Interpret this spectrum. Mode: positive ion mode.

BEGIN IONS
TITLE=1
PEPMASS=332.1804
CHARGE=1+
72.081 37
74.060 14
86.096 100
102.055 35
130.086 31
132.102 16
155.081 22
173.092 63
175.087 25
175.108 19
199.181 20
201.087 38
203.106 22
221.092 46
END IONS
C14H26N3O6+; most likely C14H25N3O6 as [M+H]+. No structure assigned. RT = 75 s.
Assigned peaks: m/z 72.081 C4H10N+; m/z 74.060 C3H8NO+; m/z 86.096 C5H12N+; m/z 102.055 C4H8NO2+; m/z 130.086 C6H12NO2+; m/z 132.102 C6H14NO2+; m/z 155.081 C7H11N2O2+; m/z 173.092 C7H13N2O3+; m/z 175.087 C10H11N2O+; m/z 175.108 C7H15N2O3+; m/z 199.181 C11H23N2O+; m/z 201.087 C8H13N2O4+; m/z 221.092 C11H13N2O3+

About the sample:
Species: Mus musculus
MS platform: Q-Exactive
Preparation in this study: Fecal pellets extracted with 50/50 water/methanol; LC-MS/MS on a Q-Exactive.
Genotype: LDLR knockout
Treatment: intermittent hypoxia (IHH)
Extract: 50/50 water/methanol
Time: collection 9
Latitude and longitude as deposited: 32.84 N, 117.26 W
Cage: 2
Medium: high-fat diet
Dose: 8 weeks
Material: feces
Setting: In chamber
Dataset: Mouse Fecal Metabolites
